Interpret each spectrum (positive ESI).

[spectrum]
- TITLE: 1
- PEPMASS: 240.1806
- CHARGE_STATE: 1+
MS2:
mass=87.044;height=8 <C4H7O2+>
mass=89.060;height=47 <C4H9O2+>
mass=107.070;height=9 <C4H11O3+>
mass=133.086;height=27
mass=177.113;height=8 <C8H17O4+ (loss of C2H9NO)>
mass=194.081;height=7
mass=195.123;height=100 <C8H19O5+ (loss of C2H7N)>
Call: Likely formula C10H22O5 ([M+NH4]+, ion C10H26NO5+). Likely class: Organooxygen compounds. Retention 32 s.
Ranked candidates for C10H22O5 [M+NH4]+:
  3,6,9,12-Tetraoxatetradecan-1-ol, CCOCCOCCOCCOCCO, p=0.43
  other, p=0.57

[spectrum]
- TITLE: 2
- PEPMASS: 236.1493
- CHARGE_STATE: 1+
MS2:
mass=86.060;height=100 <C4H8NO+>
mass=87.044;height=52 <C4H7O2+>
mass=88.076;height=2
mass=89.060;height=16 <C4H9O2+>
mass=112.076;height=4
mass=130.086;height=2
mass=131.070;height=8 <C6H11O3+>
mass=174.113;height=2
mass=218.118;height=3
mass=219.123;height=5 <C10H19O5+ (loss of NH3)>
mass=236.150;height=24 <C10H22NO5+ (precursor)>
Call: Composition C10H22NO5+; not identified further. Retention 35 s.

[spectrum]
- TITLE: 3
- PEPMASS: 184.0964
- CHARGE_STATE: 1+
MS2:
mass=86.060;height=3
mass=87.044;height=41 <C4H7O2+ (loss of C5H7NO)>
mass=95.049;height=2
mass=96.052;height=4
mass=98.060;height=100 <C5H8NO+ (loss of C4H6O2)>
mass=99.044;height=3
mass=110.096;height=3
mass=138.091;height=49 <C8H12NO+ (loss of CH2O2)>
mass=166.086;height=89 <C9H12NO2+ (loss of H2O)>
mass=184.096;height=35 <C9H14NO3+ (precursor)>
Call: Composition C9H14NO3+; not identified further. Retention 39 s.
Ranked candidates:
  4-(4-oxopentanoylamino)butanoic acid, CC(=O)CCC(=O)NCCCC(=O)O as [M+H-H2O]+, p=0.31
  4-(pent-4-ynoylamino)butanoic acid, C#CCCC(=O)NCCCC(=O)O as [M+H]+, p=0.06
  other, p=0.63

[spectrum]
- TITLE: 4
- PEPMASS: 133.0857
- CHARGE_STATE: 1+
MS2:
mass=79.054;height=5 <C6H7+ (loss of 3 H2O)>
mass=85.065;height=4 <C5H9O+ (loss of CH4O2)>
mass=89.060;height=100 <C4H9O2+ (loss of C2H4O)>
mass=91.054;height=6
mass=103.055;height=3
mass=105.034;height=2
mass=105.070;height=38
mass=107.070;height=3
mass=127.073;height=6
mass=133.086;height=10 <C6H13O3+ (precursor)>
Call: Composition C6H13O3+; not identified further. Possibly formed in the source. Retention 50 s.

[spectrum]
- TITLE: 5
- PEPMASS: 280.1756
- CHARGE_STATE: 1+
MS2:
mass=85.869;height=2
mass=86.060;height=100 <C4H8NO+>
mass=87.044;height=39 <C4H7O2+>
mass=89.060;height=16 <C4H9O2+>
mass=112.076;height=8 <C6H10NO+>
mass=130.086;height=4
mass=131.071;height=3
mass=174.113;height=4 <C8H16NO3+>
mass=175.097;height=5 <C8H15O4+>
mass=280.174;height=41 <C12H26NO6+ (precursor)>
Call: Composition C12H26NO6+; not identified further. Retention 68 s.

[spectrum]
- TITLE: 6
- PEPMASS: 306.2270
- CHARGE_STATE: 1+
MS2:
mass=81.069;height=4 <C6H9+>
mass=88.076;height=15 <C4H10NO+>
mass=102.044;height=4
mass=102.091;height=12 <C5H12NO+>
mass=126.028;height=4
mass=129.989;height=4
mass=244.191;height=74 <C13H26NO3+ (loss of C2H6O2)>
mass=288.217;height=6 <C15H30NO4+ (loss of H2O)>
mass=306.229;height=100 <C15H32NO5+ (precursor)>
Call: Tentative composition C15H32NO5+. Retention 143 s.
Ranked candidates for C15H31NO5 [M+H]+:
  O=C(O)CCCCCCCCN(CCO)CCOCCO (in silico), p=0.14
  other, p=0.86

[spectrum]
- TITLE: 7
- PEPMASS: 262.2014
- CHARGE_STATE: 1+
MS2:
mass=85.065;height=8 <C5H9O+>
mass=93.070;height=9 <C7H9+>
mass=97.103;height=6
mass=99.044;height=9 <C5H7O2+>
mass=99.081;height=15 <C6H11O+>
mass=107.085;height=6 <C8H11+>
mass=109.101;height=100 <C8H13+>
mass=119.085;height=7 <C9H11+>
mass=121.100;height=5
mass=123.081;height=20 <C8H11O+>
mass=127.075;height=12 <C7H11O2+>
mass=127.112;height=82 <C8H15O+>
mass=133.101;height=10 <C10H13+>
mass=137.096;height=8 <C9H13O+>
mass=149.133;height=14 <C11H17+>
mass=151.112;height=47 <C10H15O+>
mass=167.143;height=7 <C11H19O+ (loss of C2H9NO3)>
mass=169.122;height=7 <C10H17O2+ (loss of C3H11NO2)>
mass=173.132;height=14 <C13H17+ (loss of H11NO4)>
mass=191.143;height=30 <C13H19O+ (loss of H9NO3)>
mass=209.154;height=82 <C13H21O2+ (loss of 2 H2O + NH3)>
mass=227.164;height=88 <C13H23O3+ (loss of H2O + NH3)>
mass=227.186;height=9
Call: Likely formula C13H24O4 ([M+NH4]+, ion C13H28NO4+). Retention 173 s.
Ranked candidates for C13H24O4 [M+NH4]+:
  CC(=O)CCC(O)C1(C)CCC(C(C)(C)O)O1, p=0.11
  other, p=0.89

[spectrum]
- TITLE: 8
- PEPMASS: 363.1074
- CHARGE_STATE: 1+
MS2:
mass=79.054;height=4
mass=95.049;height=5 <C6H7O+>
mass=107.049;height=8 <C7H7O+>
mass=119.085;height=3
mass=121.065;height=12 <C8H9O+>
mass=123.044;height=5 <C7H7O2+>
mass=125.060;height=6 <C7H9O2+>
mass=133.028;height=6 <C8H5O2+>
mass=135.044;height=10 <C8H7O2+>
mass=137.060;height=10 <C8H9O2+>
mass=147.043;height=4 <C9H7O2+>
mass=149.060;height=39 <C9H9O2+>
mass=150.068;height=7
mass=151.039;height=100 <C8H7O3+>
mass=153.055;height=12 <C8H9O3+>
mass=161.060;height=4 <C10H9O2+>
mass=163.040;height=4 <C9H7O3+>
mass=165.055;height=5 <C9H9O3+>
mass=166.062;height=4
mass=167.070;height=12 <C9H11O3+>
mass=177.055;height=9 <C10H9O3+>
mass=178.062;height=37 <C10H10O3+•>
mass=181.050;height=4 <C9H9O4+>
mass=193.050;height=7 <C10H9O4+>
mass=196.073;height=21 <C10H12O4+•>
mass=283.060;height=3
mass=313.071;height=8 <C17H13O6+ (loss of CH6O2)>
mass=363.105;height=3 <C18H19O8+ (precursor)>
Call: Likely formula C18H18O8 ([M+H]+, ion C18H19O8+). Retention 183 s.
Ranked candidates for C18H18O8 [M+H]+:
  COc1cc(C(=O)C(CO)Oc2ccc(C(=O)O)cc2OC)ccc1O (in silico), p=0.18
  other, p=0.82

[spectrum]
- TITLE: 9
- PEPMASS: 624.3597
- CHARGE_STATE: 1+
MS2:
mass=87.044;height=3
mass=89.060;height=14 <C4H9O2+>
mass=105.034;height=16 <C7H5O+>
mass=133.086;height=6 <C6H13O3+>
mass=149.060;height=100 <C9H9O2+>
Call: Likely formula C29H50O13 ([M+NH4]+, ion C29H54NO13+). Retention 242 s.
Ranked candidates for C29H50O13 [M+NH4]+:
  O=C(OCCOCCOCCOCCOCCOCCOCCOCCOCCOCCOCCO)c1ccccc1 (in silico), p=0.21
  other, p=0.79

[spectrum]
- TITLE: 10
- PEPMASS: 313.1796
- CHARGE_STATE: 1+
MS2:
mass=81.070;height=2
mass=91.054;height=2
mass=95.085;height=3
mass=107.085;height=4 <C8H11+>
mass=131.085;height=4
mass=145.065;height=5 <C10H9O+>
mass=145.101;height=3
mass=157.101;height=8 <C12H13+>
mass=159.080;height=99 <C11H11O+>
mass=169.101;height=3
mass=171.117;height=3
mass=183.117;height=3
mass=185.096;height=34 <C13H13O+>
mass=197.096;height=5 <C14H13O+>
mass=197.133;height=3
mass=211.111;height=5 <C15H15O+>
mass=252.151;height=7
mass=267.174;height=10 <C19H23O+ (loss of CH2O2)>
mass=313.180;height=100 <C20H25O3+ (precursor)>
Call: Composition C20H25O3+; not identified further. Likely class: Prenol lipids. Retention 262 s.

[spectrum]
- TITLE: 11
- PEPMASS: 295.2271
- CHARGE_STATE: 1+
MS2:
mass=79.055;height=7 <C6H7+>
mass=81.070;height=18 <C6H9+>
mass=83.086;height=8 <C6H11+>
mass=84.960;height=13
mass=85.065;height=6
mass=91.054;height=6 <C7H7+>
mass=93.070;height=18 <C7H9+>
mass=95.085;height=22 <C7H11+>
mass=99.044;height=8
mass=99.080;height=7 <C6H11O+>
mass=105.070;height=7 <C8H9+>
mass=107.086;height=21 <C8H11+>
mass=109.065;height=8 <C7H9O+>
mass=109.101;height=19 <C8H13+>
mass=111.080;height=10 <C7H11O+>
mass=119.086;height=10 <C9H11+>
mass=121.101;height=24 <C9H13+>
mass=123.081;height=11 <C8H11O+>
mass=125.096;height=100 <C8H13O+>
mass=133.101;height=11 <C10H13+>
mass=135.117;height=11 <C10H15+>
mass=137.096;height=14 <C9H13O+>
mass=147.117;height=10 <C11H15+>
mass=149.132;height=8 <C11H17+>
mass=165.128;height=9 <C11H17O+>
mass=277.112;height=8
mass=277.216;height=18 <C18H29O2+ (loss of H2O)>
mass=295.227;height=15 <C18H31O3+ (precursor)>
Call: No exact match. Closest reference: 8-[3-oxo-2-[(E)-pent-2-enyl]cyclopenten-1-yl]octanoic acid, CCC=CCC1=C(CCCCCCCC(=O)O)CCC1=O ([M+H]+ 293.2111), shifted by +2.0157 (+H2). Ion C18H31O3+, neutral C18H30O3. The formula is firmer than the structure. Retention 284 s.

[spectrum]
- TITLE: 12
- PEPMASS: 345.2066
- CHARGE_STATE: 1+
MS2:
mass=93.070;height=2
mass=105.070;height=2
mass=147.117;height=2
mass=157.065;height=3
mass=157.101;height=4
mass=159.117;height=2
mass=171.081;height=11 <C12H11O+>
mass=203.107;height=100 <C13H15O2+>
mass=215.107;height=5 <C14H15O2+>
mass=227.143;height=9 <C16H19O+>
mass=229.122;height=3
mass=267.175;height=3
mass=285.185;height=10 <C19H25O2+ (loss of C2H4O2)>
mass=345.206;height=23 <C21H29O4+ (precursor)>
Call: Composition C21H29O4+; not identified further. Likely class: Prenol lipids. Retention 303 s.

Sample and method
Study organism: Homo sapiens
Mass spectrometer: Q Exactive
Run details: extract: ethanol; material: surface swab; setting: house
Data set: Homechem LCMS data
Repository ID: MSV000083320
